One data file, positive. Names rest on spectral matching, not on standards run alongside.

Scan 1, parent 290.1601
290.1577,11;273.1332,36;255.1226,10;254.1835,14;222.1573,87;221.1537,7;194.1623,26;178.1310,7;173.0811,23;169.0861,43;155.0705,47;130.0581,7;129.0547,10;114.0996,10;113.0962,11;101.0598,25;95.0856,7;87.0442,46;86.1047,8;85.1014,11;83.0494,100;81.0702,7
C13H24NO6+; most likely C13H20O6 as [M+NH4]+. No structure assigned. (p = 0.99). tR 8.1 min.
Peak formulas, by exact mass: m/z 290.1577 C13H24NO6+ precursor | m/z 273.1332 C13H21O6+ (loss of NH3) | m/z 255.1226 C13H19O5+ (loss of H2O + NH3) | m/z 173.0811 C8H13O4+ | m/z 169.0861 C9H13O3+ | m/z 155.0705 C8H11O3+ | m/z 129.0547 C6H9O3+ | m/z 113.0962 C7H13O+ | m/z 101.0598 C5H9O2+ | m/z 95.0856 C7H11+ | m/z 87.0442 C4H7O2+ | m/z 85.1014 C6H13+ | m/z 83.0494 C5H7O+ | m/z 81.0702 C6H9+
Possible structures for C13H20O6 [M+NH4]+ (probability): CCC1CC(=O)OC(C)CC(=O)OC(C)CC(=O)O1 (7%) | CC1CCC(=O)OC(C)CC(=O)OC(C)CC(=O)O1 (in silico) (6%) | none of these (87%)

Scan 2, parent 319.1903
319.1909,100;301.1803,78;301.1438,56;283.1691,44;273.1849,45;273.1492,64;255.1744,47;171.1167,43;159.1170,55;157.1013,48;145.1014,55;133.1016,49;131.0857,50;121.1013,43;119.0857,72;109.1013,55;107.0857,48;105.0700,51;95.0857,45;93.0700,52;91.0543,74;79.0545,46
Composition C19H27O4+; not identified further. (p = 0.99). tR 7.9 min.
Peak formulas, by exact mass: m/z 319.1909 C19H27O4+ precursor | m/z 301.1803 C19H25O3+ (loss of H2O) | m/z 283.1691 C19H23O2+ (loss of 2 H2O) | m/z 273.1849 C18H25O2+ (loss of CH2O2) | m/z 273.1492 C17H21O3+ (loss of C2H6O) | m/z 255.1744 C18H23O+ (loss of CH2O2 + H2O) | m/z 171.1167 C13H15+ | m/z 159.1170 C12H15+ | m/z 157.1013 C12H13+ | m/z 145.1014 C11H13+ | m/z 133.1016 C10H13+ | m/z 131.0857 C10H11+ | m/z 121.1013 C9H13+ | m/z 119.0857 C9H11+ | m/z 109.1013 C8H13+ | m/z 107.0857 C8H11+ | m/z 105.0700 C8H9+ | m/z 95.0857 C7H11+ | m/z 93.0700 C7H9+ | m/z 91.0543 C7H7+ | m/z 79.0545 C6H7+

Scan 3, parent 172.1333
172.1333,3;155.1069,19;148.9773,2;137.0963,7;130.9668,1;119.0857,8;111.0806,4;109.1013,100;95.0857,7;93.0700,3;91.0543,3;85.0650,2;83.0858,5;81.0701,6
C9H18NO2+; most likely C9H14O2 as [M+NH4]+. No structure assigned. (p = 0.83). tR 8.1 min.
Peak formulas, by exact mass: m/z 172.1333 C9H18NO2+ precursor | m/z 155.1069 C9H15O2+ (loss of NH3) | m/z 137.0963 C9H13O+ (loss of H2O + NH3) | m/z 119.0857 C9H11+ (loss of 2 H2O + NH3) | m/z 111.0806 C7H11O+ (loss of C2H7NO) | m/z 109.1013 C8H13+ (loss of CH5NO2) | m/z 95.0857 C7H11+ (loss of C2H7NO2) | m/z 83.0858 C6H11+ (loss of C3H7NO2) | m/z 81.0701 C6H9+ (loss of C3H9NO2)

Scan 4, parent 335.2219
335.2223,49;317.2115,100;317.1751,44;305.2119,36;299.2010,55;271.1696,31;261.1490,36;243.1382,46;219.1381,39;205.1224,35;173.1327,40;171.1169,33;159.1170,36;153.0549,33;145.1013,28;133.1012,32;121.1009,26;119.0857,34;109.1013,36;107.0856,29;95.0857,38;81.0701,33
Composition C20H31O4+; not identified further. (p = 1.00). tR 8.1 min.
Peak formulas, by exact mass: m/z 335.2223 C20H31O4+ precursor | m/z 317.2115 C20H29O3+ (loss of H2O) | m/z 305.2119 C19H29O3+ (loss of CH2O) | m/z 299.2010 C20H27O2+ (loss of 2 H2O) | m/z 271.1696 C18H23O2+ (loss of C2H8O2) | m/z 261.1490 C16H21O3+ (loss of C4H10O) | m/z 219.1381 C14H19O2+ | m/z 205.1224 C13H17O2+ | m/z 173.1327 C13H17+ | m/z 171.1169 C13H15+ | m/z 159.1170 C12H15+ | m/z 153.0549 C8H9O3+ | m/z 145.1013 C11H13+ | m/z 133.1012 C10H13+ | m/z 121.1009 C9H13+ | m/z 119.0857 C9H11+ | m/z 109.1013 C8H13+ | m/z 107.0856 C8H11+ | m/z 95.0857 C7H11+ | m/z 81.0701 C6H9+

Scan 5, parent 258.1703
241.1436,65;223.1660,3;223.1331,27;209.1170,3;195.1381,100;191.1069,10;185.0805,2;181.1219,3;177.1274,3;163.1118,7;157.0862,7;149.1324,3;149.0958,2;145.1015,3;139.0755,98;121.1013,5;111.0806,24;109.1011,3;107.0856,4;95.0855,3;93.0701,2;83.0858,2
Composition C13H24NO4+; not identified further. (p = 1.00). tR 8.3 min.
Peak formulas, by exact mass: m/z 241.1436 C13H21O4+ (loss of NH3) | m/z 223.1331 C13H19O3+ (loss of H2O + NH3) | m/z 195.1381 C12H19O2+ (loss of CH5NO2) | m/z 191.1069 C12H15O2+ (loss of CH9NO2) | m/z 163.1118 C11H15O+ (loss of C2H9NO3) | m/z 157.0862 C8H13O3+ | m/z 139.0755 C8H11O2+ | m/z 121.1013 C9H13+ | m/z 111.0806 C7H11O+ | m/z 107.0856 C8H11+

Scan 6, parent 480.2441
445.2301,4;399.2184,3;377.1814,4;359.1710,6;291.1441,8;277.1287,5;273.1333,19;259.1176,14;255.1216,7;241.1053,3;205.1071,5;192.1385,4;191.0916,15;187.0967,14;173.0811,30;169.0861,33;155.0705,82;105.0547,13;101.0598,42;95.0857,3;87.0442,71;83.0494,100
C21H38NO11+; most likely C21H34O11 as [M+NH4]+. No structure assigned. Likely class: Carboxylic acids and derivatives. (p = 1.00). tR 8.0 min.
Peak formulas, by exact mass: m/z 359.1710 C17H27O8+ | m/z 291.1441 C13H23O7+ | m/z 277.1287 C12H21O7+ | m/z 273.1333 C13H21O6+ | m/z 259.1176 C12H19O6+ | m/z 205.1071 C9H17O5+ | m/z 191.0916 C8H15O5+ | m/z 187.0967 C9H15O4+ | m/z 173.0811 C8H13O4+ | m/z 169.0861 C9H13O3+ | m/z 155.0705 C8H11O3+ | m/z 105.0547 C4H9O3+ | m/z 101.0598 C5H9O2+ | m/z 87.0442 C4H7O2+ | m/z 83.0494 C5H7O+

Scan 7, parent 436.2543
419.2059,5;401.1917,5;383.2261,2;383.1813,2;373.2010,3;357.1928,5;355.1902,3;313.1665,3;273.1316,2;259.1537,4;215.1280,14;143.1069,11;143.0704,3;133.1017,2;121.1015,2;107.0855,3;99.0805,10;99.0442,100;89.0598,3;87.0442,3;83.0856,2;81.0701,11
C20H38NO9+; most likely C20H34O9 as [M+NH4]+. No structure assigned. (p = 0.97). tR 8.3 min.
Peak formulas, by exact mass: m/z 259.1537 C13H23O5+ | m/z 215.1280 C11H19O4+ | m/z 143.1069 C8H15O2+ | m/z 99.0805 C6H11O+ | m/z 99.0442 C5H7O2+ | m/z 81.0701 C6H9+

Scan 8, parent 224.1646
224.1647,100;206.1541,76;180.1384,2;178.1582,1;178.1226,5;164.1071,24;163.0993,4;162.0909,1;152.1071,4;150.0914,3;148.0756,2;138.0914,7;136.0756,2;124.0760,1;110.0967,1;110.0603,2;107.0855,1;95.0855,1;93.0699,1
C13H22NO2+; most likely C13H21NO2 as [M+H]+. No structure assigned. (p = 0.85). tR 8.3 min.
Peak formulas, by exact mass: m/z 224.1647 C13H22NO2+ precursor | m/z 206.1541 C13H20NO+ (loss of H2O) | m/z 178.1226 C11H16NO+ (loss of C2H6O) | m/z 164.1071 C10H14NO+ (loss of C3H8O) | m/z 152.1071 C9H14NO+ (loss of C4H8O) | m/z 138.0914 C8H12NO+ (loss of C5H10O)

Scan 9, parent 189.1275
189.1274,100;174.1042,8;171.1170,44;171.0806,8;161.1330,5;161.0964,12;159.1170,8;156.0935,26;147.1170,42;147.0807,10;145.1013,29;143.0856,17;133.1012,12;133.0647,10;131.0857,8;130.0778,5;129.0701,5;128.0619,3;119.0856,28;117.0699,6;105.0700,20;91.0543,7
Composition C13H17O+; not identified further. (p = 1.00). tR 7.9 min.
Peak formulas, by exact mass: m/z 189.1274 C13H17O+ precursor | m/z 174.1042 C12H14O+• | m/z 171.1170 C13H15+ (loss of H2O) | m/z 161.1330 C12H17+ (loss of CO) | m/z 161.0964 C11H13O+ (loss of C2H4) | m/z 159.1170 C12H15+ (loss of CH2O) | m/z 156.0935 C12H12+• | m/z 147.1170 C11H15+ (loss of C2H2O) | m/z 147.0807 C10H11O+ (loss of C3H6) | m/z 145.1013 C11H13+ (loss of C2H4O) | m/z 143.0856 C11H11+ (loss of C2H6O) | m/z 133.1012 C10H13+ (loss of C3H4O) | m/z 133.0647 C9H9O+ (loss of C4H8) | m/z 131.0857 C10H11+ (loss of C3H6O) | m/z 130.0778 C10H10+• | m/z 129.0701 C10H9+ (loss of C3H8O) | m/z 119.0856 C9H11+ (loss of C4H6O) | m/z 117.0699 C9H9+ (loss of C4H8O) | m/z 105.0700 C8H9+ (loss of C5H8O) | m/z 91.0543 C7H7+ (loss of C6H10O)

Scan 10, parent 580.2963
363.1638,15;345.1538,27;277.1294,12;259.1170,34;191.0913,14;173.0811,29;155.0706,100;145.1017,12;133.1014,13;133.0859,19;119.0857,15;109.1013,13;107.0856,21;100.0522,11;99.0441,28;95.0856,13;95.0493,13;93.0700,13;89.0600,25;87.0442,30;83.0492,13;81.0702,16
C26H46NO13+; most likely C26H42O13 as [M+NH4]+. No structure assigned. Likely class: Carboxylic acids and derivatives. (p = 0.96). tR 8.2 min.
Peak formulas, by exact mass: m/z 345.1538 C16H25O8+ | m/z 277.1294 C12H21O7+ | m/z 259.1170 C12H19O6+ | m/z 191.0913 C8H15O5+ | m/z 173.0811 C8H13O4+ | m/z 155.0706 C8H11O3+ | m/z 145.1017 C11H13+ | m/z 133.1014 C10H13+ | m/z 133.0859 C6H13O3+ | m/z 119.0857 C9H11+ | m/z 109.1013 C8H13+ | m/z 107.0856 C8H11+ | m/z 99.0441 C5H7O2+ | m/z 95.0856 C7H11+ | m/z 95.0493 C6H7O+ | m/z 93.0700 C7H9+ | m/z 89.0600 C4H9O2+ | m/z 87.0442 C4H7O2+ | m/z 83.0492 C5H7O+ | m/z 81.0702 C6H9+
Possible structures for C26H42O13 [M+NH4]+ (probability): CCOC(=O)CC(C)OC(=O)CC(C)OC(=O)CC(C)OC(=O)CC(C)OC(=O)CC(C)OC(=O)CC(C)O (in silico) (13%) | none of these (87%)

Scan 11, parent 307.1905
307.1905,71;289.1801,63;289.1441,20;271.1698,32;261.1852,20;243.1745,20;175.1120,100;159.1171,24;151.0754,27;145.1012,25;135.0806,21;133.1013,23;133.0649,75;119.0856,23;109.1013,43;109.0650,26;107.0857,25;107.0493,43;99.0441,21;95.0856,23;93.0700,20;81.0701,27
Composition C18H27O4+; not identified further. (p = 0.99). tR 8.0 min.
Peak formulas, by exact mass: m/z 307.1905 C18H27O4+ precursor | m/z 289.1801 C18H25O3+ (loss of H2O) | m/z 271.1698 C18H23O2+ (loss of 2 H2O) | m/z 261.1852 C17H25O2+ (loss of CH2O2) | m/z 243.1745 C17H23O+ (loss of CH2O2 + H2O) | m/z 175.1120 C12H15O+ | m/z 159.1171 C12H15+ | m/z 151.0754 C9H11O2+ | m/z 145.1012 C11H13+ | m/z 135.0806 C9H11O+ | m/z 133.1013 C10H13+ | m/z 133.0649 C9H9O+ | m/z 119.0856 C9H11+ | m/z 109.1013 C8H13+ | m/z 109.0650 C7H9O+ | m/z 107.0857 C8H11+ | m/z 107.0493 C7H7O+ | m/z 99.0441 C5H7O2+ | m/z 95.0856 C7H11+ | m/z 93.0700 C7H9+ | m/z 81.0701 C6H9+

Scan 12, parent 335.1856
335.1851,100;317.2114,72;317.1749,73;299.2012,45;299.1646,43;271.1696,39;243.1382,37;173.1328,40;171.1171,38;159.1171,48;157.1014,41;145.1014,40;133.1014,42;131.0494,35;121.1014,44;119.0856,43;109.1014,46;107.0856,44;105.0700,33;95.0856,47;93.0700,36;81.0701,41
Composition C19H27O5+; not identified further. (p = 0.99). tR 8.2 min.
Peak formulas, by exact mass: m/z 335.1851 C19H27O5+ precursor | m/z 317.1749 C19H25O4+ (loss of H2O) | m/z 299.1646 C19H23O3+ (loss of 2 H2O) | m/z 271.1696 C18H23O2+ (loss of CH2O2 + H2O) | m/z 243.1382 C16H19O2+ (loss of C3H8O3) | m/z 173.1328 C13H17+ | m/z 171.1171 C13H15+ | m/z 159.1171 C12H15+ | m/z 157.1014 C12H13+ | m/z 145.1014 C11H13+ | m/z 133.1014 C10H13+ | m/z 131.0494 C9H7O+ | m/z 121.1014 C9H13+ | m/z 119.0856 C9H11+ | m/z 109.1014 C8H13+ | m/z 107.0856 C8H11+ | m/z 105.0700 C8H9+ | m/z 95.0856 C7H11+ | m/z 93.0700 C7H9+ | m/z 81.0701 C6H9+

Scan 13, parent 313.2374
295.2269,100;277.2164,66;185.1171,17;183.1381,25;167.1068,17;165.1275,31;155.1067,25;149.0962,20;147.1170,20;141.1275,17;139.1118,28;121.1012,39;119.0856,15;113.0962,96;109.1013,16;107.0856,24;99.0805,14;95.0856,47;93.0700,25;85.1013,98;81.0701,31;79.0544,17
Composition C18H33O4+; not identified further. (p = 0.99). tR 8.3 min.
Peak formulas, by exact mass: m/z 295.2269 C18H31O3+ (loss of H2O) | m/z 277.2164 C18H29O2+ (loss of 2 H2O) | m/z 185.1171 C10H17O3+ | m/z 183.1381 C11H19O2+ | m/z 167.1068 C10H15O2+ | m/z 165.1275 C11H17O+ | m/z 155.1067 C9H15O2+ | m/z 149.0962 C10H13O+ | m/z 147.1170 C11H15+ | m/z 141.1275 C9H17O+ | m/z 139.1118 C9H15O+ | m/z 121.1012 C9H13+ | m/z 119.0856 C9H11+ | m/z 113.0962 C7H13O+ | m/z 109.1013 C8H13+ | m/z 107.0856 C8H11+ | m/z 99.0805 C6H11O+ | m/z 95.0856 C7H11+ | m/z 93.0700 C7H9+ | m/z 85.1013 C6H13+ | m/z 81.0701 C6H9+ | m/z 79.0544 C6H7+
Possible structures for C18H32O4 [M+H]+ (probability): 10,12-dioxooctadecanoic acid, CCCCCCC(=O)CC(=O)CCCCCCCCC(=O)O (13%) | none of these (87%)

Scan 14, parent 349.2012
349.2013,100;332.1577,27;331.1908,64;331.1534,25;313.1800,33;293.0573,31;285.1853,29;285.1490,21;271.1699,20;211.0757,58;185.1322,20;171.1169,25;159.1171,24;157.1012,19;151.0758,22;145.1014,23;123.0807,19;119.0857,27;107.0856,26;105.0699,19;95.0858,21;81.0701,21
C20H29O5+; most likely C20H28O5 as [M+H]+. No structure assigned. (p = 0.78). tR 7.9 min.
Peak formulas, by exact mass: m/z 349.2013 C20H29O5+ precursor | m/z 331.1908 C20H27O4+ (loss of H2O) | m/z 313.1800 C20H25O3+ (loss of 2 H2O) | m/z 285.1853 C19H25O2+ (loss of CH2O2 + H2O) | m/z 285.1490 C18H21O3+ (loss of C2H8O2) | m/z 271.1699 C18H23O2+ (loss of C2H6O3) | m/z 185.1322 C14H17+ | m/z 171.1169 C13H15+ | m/z 159.1171 C12H15+ | m/z 157.1012 C12H13+ | m/z 151.0758 C9H11O2+ | m/z 145.1014 C11H13+ | m/z 123.0807 C8H11O+ | m/z 119.0857 C9H11+ | m/z 107.0856 C8H11+ | m/z 105.0699 C8H9+ | m/z 95.0858 C7H11+ | m/z 81.0701 C6H9+

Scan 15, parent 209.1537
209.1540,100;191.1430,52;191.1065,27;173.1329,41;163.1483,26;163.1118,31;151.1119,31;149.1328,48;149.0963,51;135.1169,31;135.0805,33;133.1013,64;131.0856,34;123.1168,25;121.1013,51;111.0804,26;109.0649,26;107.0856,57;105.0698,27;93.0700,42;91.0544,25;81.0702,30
Composition C13H21O2+; not identified further. (p = 1.00). tR 8.3 min.
Peak formulas, by exact mass: m/z 209.1540 C13H21O2+ precursor | m/z 191.1430 C13H19O+ (loss of H2O) | m/z 173.1329 C13H17+ (loss of 2 H2O) | m/z 163.1483 C12H19+ (loss of CH2O2) | m/z 163.1118 C11H15O+ (loss of C2H6O) | m/z 151.1119 C10H15O+ (loss of C3H6O) | m/z 149.1328 C11H17+ (loss of C2H4O2) | m/z 149.0963 C10H13O+ (loss of C3H8O) | m/z 135.1169 C10H15+ (loss of C3H6O2) | m/z 135.0805 C9H11O+ (loss of C4H10O) | m/z 133.1013 C10H13+ (loss of C3H8O2) | m/z 131.0856 C10H11+ (loss of C3H10O2) | m/z 123.1168 C9H15+ (loss of C4H6O2) | m/z 121.1013 C9H13+ (loss of C4H8O2) | m/z 111.0804 C7H11O+ (loss of C6H10O) | m/z 109.0649 C7H9O+ | m/z 107.0856 C8H11+ | m/z 105.0698 C8H9+ | m/z 93.0700 C7H9+ | m/z 91.0544 C7H7+ | m/z 81.0702 C6H9+

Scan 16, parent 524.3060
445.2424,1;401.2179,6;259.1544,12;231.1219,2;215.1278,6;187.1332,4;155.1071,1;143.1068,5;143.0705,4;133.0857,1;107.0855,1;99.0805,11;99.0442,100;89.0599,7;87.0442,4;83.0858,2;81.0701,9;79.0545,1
C24H46NO11+; most likely C24H42O11 as [M+NH4]+. No structure assigned. (p = 0.94). tR 8.3 min.
Peak formulas, by exact mass: m/z 259.1544 C13H23O5+ | m/z 215.1278 C11H19O4+ | m/z 187.1332 C10H19O3+ | m/z 143.1068 C8H15O2+ | m/z 143.0705 C7H11O3+ | m/z 99.0805 C6H11O+ | m/z 99.0442 C5H7O2+ | m/z 89.0599 C4H9O2+ | m/z 81.0701 C6H9+

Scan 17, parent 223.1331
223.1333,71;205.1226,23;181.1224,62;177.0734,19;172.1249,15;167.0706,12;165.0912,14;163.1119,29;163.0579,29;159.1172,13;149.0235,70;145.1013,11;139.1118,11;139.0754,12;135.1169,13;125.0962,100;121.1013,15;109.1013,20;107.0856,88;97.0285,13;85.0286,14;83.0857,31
Composition C13H19O3+; not identified further. (p = 1.00). tR 8.1 min.
Peak formulas, by exact mass: m/z 223.1333 C13H19O3+ precursor | m/z 205.1226 C13H17O2+ (loss of H2O) | m/z 181.1224 C11H17O2+ (loss of C2H2O) | m/z 167.0706 C9H11O3+ (loss of C4H8) | m/z 165.0912 C10H13O2+ (loss of C3H6O) | m/z 163.1119 C11H15O+ (loss of C2H4O2) | m/z 159.1172 C12H15+ (loss of CH2O2 + H2O) | m/z 145.1013 C11H13+ (loss of C2H6O3) | m/z 139.1118 C9H15O+ (loss of C4H4O2) | m/z 139.0754 C8H11O2+ (loss of C5H8O) | m/z 135.1169 C10H15+ (loss of C3H4O3) | m/z 125.0962 C8H13O+ (loss of C5H6O2) | m/z 121.1013 C9H13+ | m/z 109.1013 C8H13+ | m/z 107.0856 C8H11+ | m/z 97.0285 C5H5O2+ | m/z 85.0286 C4H5O2+ | m/z 83.0857 C6H11+

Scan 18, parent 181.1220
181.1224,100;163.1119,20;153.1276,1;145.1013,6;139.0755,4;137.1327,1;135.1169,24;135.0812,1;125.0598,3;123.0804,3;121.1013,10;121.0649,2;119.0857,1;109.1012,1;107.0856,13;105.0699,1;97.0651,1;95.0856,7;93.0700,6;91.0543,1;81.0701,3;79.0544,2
[M+H]+ of Dihydroactinidiolide (C11H16O2); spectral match. CC1(C)CCCC2(C)OC(=O)C=C12. tR 8.0 min.
Peak formulas, by exact mass: m/z 181.1224 C11H17O2+ precursor | m/z 163.1119 C11H15O+ (loss of H2O) | m/z 153.1276 C10H17O+ (loss of CO) | m/z 145.1013 C11H13+ (loss of 2 H2O) | m/z 139.0755 C8H11O2+ (loss of C3H6) | m/z 137.1327 C10H17+ (loss of CO2) | m/z 135.1169 C10H15+ (loss of CH2O2) | m/z 125.0598 C7H9O2+ (loss of C4H8) | m/z 123.0804 C8H11O+ (loss of C3H6O) | m/z 121.1013 C9H13+ (loss of C2H4O2) | m/z 121.0649 C8H9O+ (loss of C3H8O) | m/z 119.0857 C9H11+ (loss of C2H6O2) | m/z 109.1012 C8H13+ (loss of C3H4O2) | m/z 107.0856 C8H11+ (loss of C3H6O2) | m/z 105.0699 C8H9+ (loss of C3H8O2) | m/z 97.0651 C6H9O+ (loss of C5H8O) | m/z 95.0856 C7H11+ (loss of C4H6O2) | m/z 93.0700 C7H9+ (loss of C4H8O2) | m/z 91.0543 C7H7+ (loss of C4H10O2) | m/z 81.0701 C6H9+ | m/z 79.0544 C6H7+

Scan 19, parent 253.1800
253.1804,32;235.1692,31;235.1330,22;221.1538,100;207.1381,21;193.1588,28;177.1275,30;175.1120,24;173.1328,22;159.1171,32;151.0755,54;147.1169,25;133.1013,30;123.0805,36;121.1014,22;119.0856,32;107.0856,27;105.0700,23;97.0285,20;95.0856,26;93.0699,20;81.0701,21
Composition C15H25O3+; not identified further. (p = 1.00). tR 8.2 min.
Peak formulas, by exact mass: m/z 253.1804 C15H25O3+ precursor | m/z 235.1692 C15H23O2+ (loss of H2O) | m/z 221.1538 C14H21O2+ (loss of CH4O) | m/z 207.1381 C13H19O2+ (loss of C2H6O) | m/z 193.1588 C13H21O+ (loss of C2H4O2) | m/z 177.1275 C12H17O+ (loss of C3H8O2) | m/z 175.1120 C12H15O+ (loss of C3H10O2) | m/z 173.1328 C13H17+ (loss of C2H8O3) | m/z 159.1171 C12H15+ (loss of C3H10O3) | m/z 151.0755 C9H11O2+ | m/z 147.1169 C11H15+ | m/z 133.1013 C10H13+ | m/z 123.0805 C8H11O+ | m/z 121.1014 C9H13+ | m/z 119.0856 C9H11+ | m/z 107.0856 C8H11+ | m/z 105.0700 C8H9+ | m/z 97.0285 C5H5O2+ | m/z 95.0856 C7H11+ | m/z 93.0699 C7H9+ | m/z 81.0701 C6H9+

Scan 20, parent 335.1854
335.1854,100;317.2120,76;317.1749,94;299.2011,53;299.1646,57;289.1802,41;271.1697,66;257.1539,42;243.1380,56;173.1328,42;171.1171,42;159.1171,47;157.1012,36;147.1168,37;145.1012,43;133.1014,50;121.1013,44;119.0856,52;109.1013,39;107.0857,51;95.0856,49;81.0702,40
Composition C19H27O5+; not identified further. (p = 1.00). tR 7.9 min.
Peak formulas, by exact mass: m/z 335.1854 C19H27O5+ precursor | m/z 317.1749 C19H25O4+ (loss of H2O) | m/z 299.1646 C19H23O3+ (loss of 2 H2O) | m/z 289.1802 C18H25O3+ (loss of CH2O2) | m/z 271.1697 C18H23O2+ (loss of CH2O2 + H2O) | m/z 257.1539 C17H21O2+ (loss of C2H6O3) | m/z 243.1380 C16H19O2+ (loss of C3H8O3) | m/z 173.1328 C13H17+ | m/z 171.1171 C13H15+ | m/z 159.1171 C12H15+ | m/z 157.1012 C12H13+ | m/z 147.1168 C11H15+ | m/z 145.1012 C11H13+ | m/z 133.1014 C10H13+ | m/z 121.1013 C9H13+ | m/z 119.0856 C9H11+ | m/z 109.1013 C8H13+ | m/z 107.0857 C8H11+ | m/z 95.0856 C7H11+ | m/z 81.0702 C6H9+

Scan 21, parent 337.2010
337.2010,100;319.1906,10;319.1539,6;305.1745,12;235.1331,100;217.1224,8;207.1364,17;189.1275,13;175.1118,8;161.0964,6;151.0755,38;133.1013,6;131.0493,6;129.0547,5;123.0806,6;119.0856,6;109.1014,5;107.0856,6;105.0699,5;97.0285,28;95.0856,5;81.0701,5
Composition C19H29O5+; not identified further. (p = 1.00). tR 7.9 min.
Peak formulas, by exact mass: m/z 337.2010 C19H29O5+ precursor | m/z 319.1906 C19H27O4+ (loss of H2O) | m/z 305.1745 C18H25O4+ (loss of CH4O) | m/z 235.1331 C14H19O3+ | m/z 217.1224 C14H17O2+ | m/z 189.1275 C13H17O+ | m/z 175.1118 C12H15O+ | m/z 161.0964 C11H13O+ | m/z 151.0755 C9H11O2+ | m/z 133.1013 C10H13+ | m/z 131.0493 C9H7O+ | m/z 129.0547 C6H9O3+ | m/z 123.0806 C8H11O+ | m/z 119.0856 C9H11+ | m/z 109.1014 C8H13+ | m/z 107.0856 C8H11+ | m/z 105.0699 C8H9+ | m/z 97.0285 C5H5O2+ | m/z 95.0856 C7H11+ | m/z 81.0701 C6H9+

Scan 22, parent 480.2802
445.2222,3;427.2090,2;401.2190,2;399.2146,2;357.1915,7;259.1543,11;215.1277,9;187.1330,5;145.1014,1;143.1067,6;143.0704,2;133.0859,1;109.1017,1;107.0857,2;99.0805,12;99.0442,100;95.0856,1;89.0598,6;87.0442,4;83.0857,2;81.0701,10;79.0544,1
C22H42NO10+; most likely C22H38O10 as [M+NH4]+. No structure assigned. (p = 0.98). tR 8.3 min.
Peak formulas, by exact mass: m/z 259.1543 C13H23O5+ | m/z 215.1277 C11H19O4+ | m/z 187.1330 C10H19O3+ | m/z 143.1067 C8H15O2+ | m/z 99.0805 C6H11O+ | m/z 99.0442 C5H7O2+ | m/z 89.0598 C4H9O2+ | m/z 87.0442 C4H7O2+ | m/z 81.0701 C6H9+

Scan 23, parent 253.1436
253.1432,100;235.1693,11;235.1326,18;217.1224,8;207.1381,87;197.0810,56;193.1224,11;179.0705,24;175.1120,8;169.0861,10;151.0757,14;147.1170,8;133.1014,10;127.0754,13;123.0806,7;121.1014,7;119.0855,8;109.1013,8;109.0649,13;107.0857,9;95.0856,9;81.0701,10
C14H21O4+; most likely C14H20O4 as [M+H]+. No structure assigned. (p = 0.91). tR 8.3 min.
Peak formulas, by exact mass: m/z 253.1432 C14H21O4+ precursor | m/z 235.1326 C14H19O3+ (loss of H2O) | m/z 217.1224 C14H17O2+ (loss of 2 H2O) | m/z 207.1381 C13H19O2+ (loss of CH2O2) | m/z 197.0810 C10H13O4+ (loss of C4H8) | m/z 193.1224 C12H17O2+ (loss of C2H4O2) | m/z 179.0705 C10H11O3+ (loss of C4H10O) | m/z 175.1120 C12H15O+ (loss of C2H6O3) | m/z 169.0861 C9H13O3+ (loss of C5H8O) | m/z 151.0757 C9H11O2+ | m/z 147.1170 C11H15+ | m/z 133.1014 C10H13+ | m/z 127.0754 C7H11O2+ | m/z 123.0806 C8H11O+ | m/z 121.1014 C9H13+ | m/z 119.0855 C9H11+ | m/z 109.1013 C8H13+ | m/z 109.0649 C7H9O+ | m/z 107.0857 C8H11+ | m/z 95.0856 C7H11+ | m/z 81.0701 C6H9+

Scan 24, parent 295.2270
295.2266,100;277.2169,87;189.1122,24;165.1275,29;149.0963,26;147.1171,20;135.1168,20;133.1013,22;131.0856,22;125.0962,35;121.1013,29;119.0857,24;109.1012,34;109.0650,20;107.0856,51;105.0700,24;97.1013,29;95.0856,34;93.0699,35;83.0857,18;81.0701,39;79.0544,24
Composition C18H31O3+; not identified further. Likely class: Fatty Acyls. (p = 1.00). tR 8.3 min.
Peak formulas, by exact mass: m/z 295.2266 C18H31O3+ precursor | m/z 277.2169 C18H29O2+ (loss of H2O) | m/z 165.1275 C11H17O+ | m/z 149.0963 C10H13O+ | m/z 147.1171 C11H15+ | m/z 135.1168 C10H15+ | m/z 133.1013 C10H13+ | m/z 131.0856 C10H11+ | m/z 125.0962 C8H13O+ | m/z 121.1013 C9H13+ | m/z 119.0857 C9H11+ | m/z 109.1012 C8H13+ | m/z 109.0650 C7H9O+ | m/z 107.0856 C8H11+ | m/z 105.0700 C8H9+ | m/z 97.1013 C7H13+ | m/z 95.0856 C7H11+ | m/z 93.0699 C7H9+ | m/z 83.0857 C6H11+ | m/z 81.0701 C6H9+ | m/z 79.0544 C6H7+

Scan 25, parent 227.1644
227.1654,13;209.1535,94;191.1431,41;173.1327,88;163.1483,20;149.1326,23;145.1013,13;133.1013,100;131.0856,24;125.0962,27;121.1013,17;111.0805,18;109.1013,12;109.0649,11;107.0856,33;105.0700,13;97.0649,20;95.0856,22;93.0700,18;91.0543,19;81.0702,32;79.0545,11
Composition C13H23O3+; not identified further. (p = 1.00). tR 8.3 min.
Peak formulas, by exact mass: m/z 227.1654 C13H23O3+ precursor | m/z 209.1535 C13H21O2+ (loss of H2O) | m/z 191.1431 C13H19O+ (loss of 2 H2O) | m/z 173.1327 C13H17+ (loss of 3 H2O) | m/z 163.1483 C12H19+ (loss of CH2O2 + H2O) | m/z 149.1326 C11H17+ (loss of C2H6O3) | m/z 145.1013 C11H13+ (loss of C2H10O3) | m/z 133.1013 C10H13+ (loss of C3H10O3) | m/z 131.0856 C10H11+ (loss of C3H12O3) | m/z 125.0962 C8H13O+ | m/z 121.1013 C9H13+ | m/z 111.0805 C7H11O+ | m/z 109.1013 C8H13+ | m/z 109.0649 C7H9O+ | m/z 107.0856 C8H11+ | m/z 105.0700 C8H9+ | m/z 97.0649 C6H9O+ | m/z 95.0856 C7H11+ | m/z 93.0700 C7H9+ | m/z 91.0543 C7H7+ | m/z 81.0702 C6H9+ | m/z 79.0545 C6H7+

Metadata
Source given for the study: environmental samples
Instrument: Q Exactive
Study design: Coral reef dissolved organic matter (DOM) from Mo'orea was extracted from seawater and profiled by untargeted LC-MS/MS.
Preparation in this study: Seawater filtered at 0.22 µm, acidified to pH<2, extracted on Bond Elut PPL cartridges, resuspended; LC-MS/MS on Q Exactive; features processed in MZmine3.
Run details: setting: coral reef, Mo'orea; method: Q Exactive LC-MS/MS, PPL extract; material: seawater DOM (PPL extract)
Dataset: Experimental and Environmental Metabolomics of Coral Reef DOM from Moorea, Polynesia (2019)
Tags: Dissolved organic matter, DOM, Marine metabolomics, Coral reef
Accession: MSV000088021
